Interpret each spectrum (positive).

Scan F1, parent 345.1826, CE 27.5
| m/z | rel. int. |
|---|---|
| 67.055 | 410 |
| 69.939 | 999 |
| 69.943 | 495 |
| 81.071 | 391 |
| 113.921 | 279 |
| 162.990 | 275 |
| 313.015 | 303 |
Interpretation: No confident match or formula.

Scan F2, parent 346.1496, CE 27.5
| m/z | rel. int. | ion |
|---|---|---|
| 61.029 | 22 |  |
| 65.039 | 12 |  |
| 67.055 | 41 | C5H7+ |
| 69.034 | 58 | C4H5O+ |
| 72.081 | 19 |  |
| 73.029 | 17 |  |
| 81.034 | 15 |  |
| 81.070 | 12 |  |
| 84.081 | 12 |  |
| 85.029 | 48 | C4H5O2+ |
| 87.045 | 16 |  |
| 93.058 | 11 |  |
| 97.029 | 28 |  |
| 106.066 | 22 |  |
| 108.081 | 999 | C7H10N+ |
| 109.029 | 13 |  |
| 109.085 | 14 |  |
| 123.068 | 43 |  |
| 124.076 | 129 | C7H10NO+ |
| 127.039 | 11 |  |
| 134.060 | 86 | C8H8NO+ |
| 136.076 | 239 | C8H10NO+ |
| 152.071 | 597 | C8H10NO2+ |
| 154.086 | 18 |  |
| 166.086 | 13 |  |
| 184.061 | 10 |  |
| 184.097 | 44 | C9H14NO3+ |
| 314.123 | 381 | C14H20NO7+ loss of CH4O |
| 346.150 | 446 | precursor |
Interpretation: Likely formula C15H23NO8 ([M+H]+, ion C15H24NO8+). (p = 0.98).
Candidates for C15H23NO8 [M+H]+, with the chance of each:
17% COCc1c(COC2OC(CO)C(O)C(O)C2O)cnc(C)c1O (in silico)
9% COCc1c(CO)cnc(C)c1OC1OC(CO)C(O)C(O)C1O
74% not listed

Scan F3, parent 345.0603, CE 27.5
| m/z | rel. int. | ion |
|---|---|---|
| 161.023 | 18 |  |
| 167.034 | 108 | C8H7O4+ |
| 179.034 | 29 |  |
| 200.046 | 11 |  |
| 228.041 | 39 |  |
| 238.026 | 13 |  |
| 243.066 | 31 |  |
| 253.049 | 39 |  |
| 256.037 | 22 |  |
| 266.021 | 22 |  |
| 271.060 | 25 |  |
| 283.025 | 12 |  |
| 284.032 | 152 | C15H8O6+• |
| 299.055 | 138 | C16H11O6+ loss of CH2O2 |
| 312.027 | 25 |  |
| 317.066 | 32 |  |
| 327.050 | 999 | C17H11O7+ loss of H2O |
| 328.053 | 21 |  |
| 345.060 | 168 | precursor |
Interpretation: Ion formula C17H13O8+; adduct and structure open. (p = 1.00).

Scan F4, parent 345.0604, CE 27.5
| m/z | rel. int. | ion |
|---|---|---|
| 55.055 | 24 |  |
| 67.055 | 21 |  |
| 68.998 | 10 |  |
| 69.071 | 33 |  |
| 79.055 | 11 |  |
| 81.071 | 39 |  |
| 83.086 | 15 |  |
| 93.070 | 15 |  |
| 95.086 | 32 |  |
| 97.102 | 10 |  |
| 107.086 | 12 |  |
| 109.101 | 14 |  |
| 123.044 | 14 |  |
| 153.018 | 32 |  |
| 155.049 | 11 |  |
| 161.024 | 23 |  |
| 201.055 | 10 |  |
| 205.013 | 13 |  |
| 211.039 | 17 |  |
| 215.034 | 10 |  |
| 223.024 | 31 |  |
| 229.049 | 41 | C13H9O4+ |
| 239.034 | 46 |  |
| 257.044 | 20 |  |
| 284.031 | 15 |  |
| 285.039 | 53 | C15H9O6+ loss of C2H4O2 |
| 313.034 | 999 | C16H9O7+ loss of CH4O |
| 314.037 | 20 |  |
| 327.051 | 12 |  |
| 327.253 | 11 |  |
| 345.061 | 25 | precursor |
Interpretation: Ion formula C17H13O8+; adduct and structure open. (p = 1.00).

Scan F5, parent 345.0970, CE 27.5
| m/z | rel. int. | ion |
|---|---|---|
| 55.055 | 20 |  |
| 67.055 | 14 |  |
| 69.071 | 20 |  |
| 79.055 | 9 |  |
| 81.071 | 23 |  |
| 83.086 | 14 |  |
| 84.081 | 197 |  |
| 91.055 | 8 |  |
| 93.070 | 16 |  |
| 95.086 | 16 |  |
| 97.102 | 10 |  |
| 121.101 | 8 |  |
| 130.086 | 14 |  |
| 135.117 | 8 |  |
| 137.060 | 15 |  |
| 151.039 | 17 | C8H7O3+ |
| 167.034 | 14 | C8H7O4+ |
| 175.075 | 10 | C11H11O2+ |
| 203.070 | 27 | C12H11O3+ |
| 216.042 | 18 |  |
| 231.065 | 154 | C13H11O4+ |
| 259.060 | 248 | C14H11O5+ loss of C4H6O2 |
| 271.061 | 9 |  |
| 272.031 | 11 |  |
| 282.243 | 20 |  |
| 287.055 | 254 | C15H11O6+ loss of C3H6O |
| 301.071 | 20 | C16H13O6+ loss of C2H4O |
| 313.068 | 9 |  |
| 314.043 | 13 |  |
| 315.050 | 513 | C16H11O7+ loss of C2H6 |
| 316.053 | 16 |  |
| 327.255 | 12 |  |
| 329.066 | 43 | C17H13O7+ loss of CH4 |
| 330.073 | 556 | C17H14O7+• |
| 331.076 | 18 |  |
| 345.097 | 999 | precursor |
Interpretation: [M+H]+ of Pachypodol (C18H16O7); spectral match. c1cc(-c2oc3cc(OC)cc(O)c3c(=O)c2OC)cc(OC)c1O Ambiguous: Ayanin (COc1cc(O)c2c(=O)c(OC)c(-c3ccc(OC)c(O)c3)oc2c1) fits too.

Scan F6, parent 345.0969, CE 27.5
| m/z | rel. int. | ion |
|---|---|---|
| 55.055 | 11 |  |
| 67.055 | 11 |  |
| 69.071 | 15 |  |
| 79.054 | 7 |  |
| 81.070 | 16 |  |
| 83.086 | 9 |  |
| 91.054 | 7 |  |
| 95.086 | 15 |  |
| 123.008 | 14 |  |
| 124.052 | 7 |  |
| 151.039 | 71 | C8H7O3+ |
| 167.034 | 11 | C8H7O4+ |
| 171.044 | 10 | C11H7O2+ |
| 199.039 | 15 | C12H7O3+ |
| 203.070 | 11 | C12H11O3+ |
| 216.042 | 35 |  |
| 227.034 | 12 |  |
| 231.065 | 35 | C13H11O4+ |
| 244.037 | 65 |  |
| 255.029 | 13 |  |
| 259.060 | 84 | C14H11O5+ loss of C4H6O2 |
| 272.031 | 97 | C14H8O6+• |
| 283.025 | 12 |  |
| 284.032 | 21 |  |
| 287.055 | 223 | C15H11O6+ loss of C3H6O |
| 288.058 | 8 |  |
| 298.047 | 8 |  |
| 300.026 | 120 |  |
| 302.079 | 8 |  |
| 314.042 | 22 |  |
| 315.050 | 666 | C16H11O7+ loss of C2H6 |
| 316.054 | 23 |  |
| 329.065 | 42 | C17H13O7+ loss of CH4 |
| 330.073 | 574 | C17H14O7+• |
| 331.077 | 26 |  |
| 345.097 | 999 | precursor |
Interpretation: [M+H]+, C18H16O7, c1(OC)c(-c2ccc(O)c(OC)c2)oc2cc(OC)cc(O)c2c1=O, Pachypodol [level 2] The isomer Ayanin (COc1cc(O)c2c(=O)c(OC)c(-c3ccc(OC)c(O)c3)oc2c1) fits about as well. Compound class: Phenylpropanoids and polyketides / Flavonoids.

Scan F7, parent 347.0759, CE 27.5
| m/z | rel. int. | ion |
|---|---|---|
| 68.998 | 19 | C3HO2+ |
| 136.062 | 22 |  |
| 151.039 | 14 |  |
| 152.047 | 35 |  |
| 153.018 | 379 | C7H5O4+ |
| 165.018 | 31 | C8H5O4+ |
| 167.034 | 18 | C8H7O4+ |
| 179.034 | 15 |  |
| 180.042 | 36 |  |
| 191.034 | 24 | C10H7O4+ |
| 193.050 | 19 | C10H9O4+ |
| 209.008 | 15 |  |
| 209.045 | 16 | C10H9O5+ |
| 216.042 | 21 |  |
| 219.029 | 24 | C11H7O5+ |
| 221.046 | 14 |  |
| 227.035 | 17 | C13H7O4+ |
| 244.037 | 64 | C13H8O5+• |
| 255.029 | 112 |  |
| 259.060 | 49 | C14H11O5+ loss of C3H4O3 |
| 260.032 | 14 |  |
| 261.039 | 71 | C13H9O6+ loss of C4H6O2 |
| 272.031 | 18 |  |
| 283.023 | 17 |  |
| 287.055 | 73 | C15H11O6+ loss of C2H4O2 |
| 289.034 | 64 | C14H9O7+ loss of C3H6O |
| 299.018 | 25 |  |
| 300.027 | 103 | C15H8O7+• |
| 303.050 | 127 | C15H11O7+ loss of C2H4O |
| 304.057 | 46 |  |
| 314.042 | 16 |  |
| 315.050 | 296 | C16H11O7+ loss of CH4O |
| 316.054 | 15 |  |
| 329.180 | 32 |  |
| 332.053 | 200 | C16H12O8+• |
| 347.076 | 999 | precursor |
Interpretation: Ion formula C17H15O8+; adduct and structure open. (p = 1.00).

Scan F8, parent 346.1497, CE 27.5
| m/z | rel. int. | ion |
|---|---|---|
| 56.050 | 23 |  |
| 56.966 | 23 |  |
| 70.066 | 12 |  |
| 84.082 | 27 |  |
| 96.081 | 11 |  |
| 124.076 | 33 |  |
| 134.060 | 518 | C8H8NO+ |
| 135.064 | 10 |  |
| 152.071 | 999 | C8H10NO2+ |
| 153.074 | 13 |  |
| 184.097 | 613 | C9H14NO3+ |
| 185.101 | 11 |  |
| 214.082 | 19 |  |
Interpretation: Likely formula C15H23NO8 ([M+H]+, ion C15H24NO8+). Likely class: Pyridines and derivatives. (p = 0.99).
Candidates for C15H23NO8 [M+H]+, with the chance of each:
37% COCc1c(CO)cnc(C)c1OC1OC(CO)C(O)C(O)C1O
7% COCc1c(COC2OC(CO)C(O)C(O)C2O)cnc(C)c1O (in silico)
56% not listed

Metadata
Organism listed for the study: Albizia julibrissin
Mass spectrometer: Q Exactive
Project: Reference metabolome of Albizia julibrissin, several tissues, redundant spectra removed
